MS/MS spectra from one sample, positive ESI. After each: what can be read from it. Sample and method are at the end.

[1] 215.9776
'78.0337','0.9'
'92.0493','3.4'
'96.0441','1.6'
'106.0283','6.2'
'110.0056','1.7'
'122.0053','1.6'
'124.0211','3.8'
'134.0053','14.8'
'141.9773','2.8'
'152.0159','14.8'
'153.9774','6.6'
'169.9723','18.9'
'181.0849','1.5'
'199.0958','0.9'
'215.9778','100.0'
Level 2: 2-Benzothiazolesulfonic acid | C7H5NO3S2 | [M+H]+ | O=S(=O)(O)c1nc2ccccc2s1. Elutes at 215 s.

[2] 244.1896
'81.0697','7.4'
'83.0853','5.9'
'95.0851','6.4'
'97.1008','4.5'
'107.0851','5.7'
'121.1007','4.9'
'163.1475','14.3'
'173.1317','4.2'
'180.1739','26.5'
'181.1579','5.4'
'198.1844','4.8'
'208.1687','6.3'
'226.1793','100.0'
Putatively N-Undecanoylglycine (C13H25NO3, [M+H]+): CCCCCCCCCCC(=O)NCC(=O)O The spectrum does not place double bonds or branches. Elutes at 442 s.

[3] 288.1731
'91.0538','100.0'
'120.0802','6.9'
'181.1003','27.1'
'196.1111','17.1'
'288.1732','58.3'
[M+H]+ of Tribenzylamine (C21H21N); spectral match. c1ccc(CN(Cc2ccccc2)Cc2ccccc2)cc1. Elutes at 466 s.

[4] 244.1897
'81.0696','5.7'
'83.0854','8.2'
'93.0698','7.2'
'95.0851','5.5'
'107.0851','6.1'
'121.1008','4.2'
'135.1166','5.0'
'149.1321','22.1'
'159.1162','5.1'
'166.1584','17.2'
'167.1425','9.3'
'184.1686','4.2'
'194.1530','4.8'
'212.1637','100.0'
No annotation. Elutes at 497 s.

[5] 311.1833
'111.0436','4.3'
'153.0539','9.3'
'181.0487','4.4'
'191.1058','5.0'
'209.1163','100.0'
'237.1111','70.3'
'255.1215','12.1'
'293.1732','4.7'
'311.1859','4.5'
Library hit: pranolium; C18H26NO2; [M+Na]+; CC(C)[N+](C)(C)CC(O)COc1cccc2ccccc12. Elutes at 551 s.

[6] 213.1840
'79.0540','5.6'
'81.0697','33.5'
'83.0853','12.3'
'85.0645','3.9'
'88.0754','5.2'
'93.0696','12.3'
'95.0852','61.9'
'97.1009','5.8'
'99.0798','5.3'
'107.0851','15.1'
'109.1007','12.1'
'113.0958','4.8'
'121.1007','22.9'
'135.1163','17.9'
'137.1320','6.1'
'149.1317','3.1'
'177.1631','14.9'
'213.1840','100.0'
Formula C13H24O2, ion [M+H]+. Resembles delta-Tridecalactone (C1CCC(CCCCCCCC)OC1=O) but not peak for peak; possibly an isomer. Elutes at 571 s.

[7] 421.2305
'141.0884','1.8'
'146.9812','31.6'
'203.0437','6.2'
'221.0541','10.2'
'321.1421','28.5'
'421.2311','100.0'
[M+Na]+, C18H39O7P, CCCCOCCOP(=O)(OCCOCCCC)OCCOCCCC, Tri(butoxyethyl)phosphate [level 2] Regioisomers cannot be ruled out by MS2. Elutes at 625 s.

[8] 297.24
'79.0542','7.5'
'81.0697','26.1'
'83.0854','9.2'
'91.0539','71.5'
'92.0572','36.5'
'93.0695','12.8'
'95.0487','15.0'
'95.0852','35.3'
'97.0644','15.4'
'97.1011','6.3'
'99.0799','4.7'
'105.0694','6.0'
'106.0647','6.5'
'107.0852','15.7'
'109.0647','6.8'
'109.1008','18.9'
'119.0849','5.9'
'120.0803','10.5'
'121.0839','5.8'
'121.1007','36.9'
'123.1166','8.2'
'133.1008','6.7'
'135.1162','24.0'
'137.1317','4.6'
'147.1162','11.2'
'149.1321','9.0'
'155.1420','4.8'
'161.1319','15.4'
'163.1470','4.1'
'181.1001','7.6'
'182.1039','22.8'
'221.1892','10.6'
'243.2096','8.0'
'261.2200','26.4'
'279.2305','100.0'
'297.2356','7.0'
[M+H]+ of C18H32O3. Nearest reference: FA 18:2;O; the fit is partial. The places of the oxygens and of any double bond are not determined. Elutes at 631 s.

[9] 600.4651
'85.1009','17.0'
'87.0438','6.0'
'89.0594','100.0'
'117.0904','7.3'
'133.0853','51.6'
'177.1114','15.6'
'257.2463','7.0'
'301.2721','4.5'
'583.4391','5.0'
Polidocanol, C30H62O10, [M+NH4]+, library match (level 2). SMILES CCCCCCCCCCCCOCCOCCOCCOCCOCCOCCOCCOCCOCCO The spectrum does not place double bonds or branches. Elutes at 649 s.

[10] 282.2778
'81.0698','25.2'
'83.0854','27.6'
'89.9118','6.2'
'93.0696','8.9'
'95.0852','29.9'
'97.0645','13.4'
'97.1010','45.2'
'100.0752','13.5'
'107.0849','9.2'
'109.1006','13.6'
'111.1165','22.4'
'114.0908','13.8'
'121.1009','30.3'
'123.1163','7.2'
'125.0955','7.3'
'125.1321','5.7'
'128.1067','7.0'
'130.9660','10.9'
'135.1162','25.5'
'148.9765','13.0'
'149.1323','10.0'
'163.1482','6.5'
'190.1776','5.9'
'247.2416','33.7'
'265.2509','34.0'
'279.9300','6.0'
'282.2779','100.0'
Level 3: C18H35NO | [M+H]+ | FA 18:1 amide or isomer. Elutes at 673 s.

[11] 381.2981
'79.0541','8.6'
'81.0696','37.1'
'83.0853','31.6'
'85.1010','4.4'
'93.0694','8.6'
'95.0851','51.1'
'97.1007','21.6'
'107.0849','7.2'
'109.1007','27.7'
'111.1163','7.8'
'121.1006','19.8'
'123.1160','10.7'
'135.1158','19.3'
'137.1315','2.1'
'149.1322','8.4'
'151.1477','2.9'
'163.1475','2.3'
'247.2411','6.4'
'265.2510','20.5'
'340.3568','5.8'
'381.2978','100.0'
Lipid DG 20:1 (C23H42O5, [M+H-H2O]+), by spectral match. Elutes at 680 s.

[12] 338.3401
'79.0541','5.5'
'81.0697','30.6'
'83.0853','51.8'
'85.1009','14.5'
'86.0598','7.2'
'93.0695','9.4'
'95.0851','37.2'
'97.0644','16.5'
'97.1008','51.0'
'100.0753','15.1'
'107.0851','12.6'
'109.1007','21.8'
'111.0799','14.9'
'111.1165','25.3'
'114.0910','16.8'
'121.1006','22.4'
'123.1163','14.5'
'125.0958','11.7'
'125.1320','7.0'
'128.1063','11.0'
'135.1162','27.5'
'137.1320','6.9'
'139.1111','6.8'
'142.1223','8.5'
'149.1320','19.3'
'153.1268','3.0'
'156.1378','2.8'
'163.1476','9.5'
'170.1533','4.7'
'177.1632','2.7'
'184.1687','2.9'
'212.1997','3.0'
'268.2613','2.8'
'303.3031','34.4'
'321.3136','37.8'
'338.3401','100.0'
C22H43NO, seen as [M+H]+: FA 22:1 amide. The chain is known only by its carbons and double bonds. Elutes at 688 s.

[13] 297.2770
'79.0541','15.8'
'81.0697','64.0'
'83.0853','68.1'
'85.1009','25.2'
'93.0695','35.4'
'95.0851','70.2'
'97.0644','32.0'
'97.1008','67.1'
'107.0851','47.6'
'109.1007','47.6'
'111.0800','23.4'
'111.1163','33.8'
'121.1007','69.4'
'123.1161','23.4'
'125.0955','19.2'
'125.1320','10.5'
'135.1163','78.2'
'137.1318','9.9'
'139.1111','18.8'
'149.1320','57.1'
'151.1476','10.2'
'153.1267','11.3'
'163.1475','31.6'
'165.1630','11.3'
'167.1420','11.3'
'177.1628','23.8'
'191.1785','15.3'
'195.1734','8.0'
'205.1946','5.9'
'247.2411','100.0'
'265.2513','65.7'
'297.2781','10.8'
Level 4: C19H36O2 | [M+H]+. Elutes at 696 s.

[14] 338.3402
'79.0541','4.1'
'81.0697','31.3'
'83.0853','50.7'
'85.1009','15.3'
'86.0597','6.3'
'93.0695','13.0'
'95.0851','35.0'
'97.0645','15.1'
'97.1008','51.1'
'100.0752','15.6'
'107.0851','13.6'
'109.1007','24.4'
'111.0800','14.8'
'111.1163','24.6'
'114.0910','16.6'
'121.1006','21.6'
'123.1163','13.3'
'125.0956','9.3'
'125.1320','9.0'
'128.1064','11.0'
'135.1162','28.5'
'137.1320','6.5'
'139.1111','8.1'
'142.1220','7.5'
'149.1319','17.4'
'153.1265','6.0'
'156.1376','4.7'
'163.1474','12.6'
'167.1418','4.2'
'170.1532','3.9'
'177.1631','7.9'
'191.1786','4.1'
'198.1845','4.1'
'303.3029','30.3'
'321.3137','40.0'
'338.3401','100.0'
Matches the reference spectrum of FA 22:1 amide: C22H43NO, ion [M+H]+. Double-bond position and branching are not determined. Elutes at 752 s.

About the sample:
Source given for the study: environmental samples
MS platform: Q Exactive
Run details: extract: solid phase extraction (PPL), methanol; method: C18 reverse phase, positive mode, Q Exactive; setting: Amazon rain-forest soil; material: soil dissolved organic matter
Data set: Soil DOM
Repository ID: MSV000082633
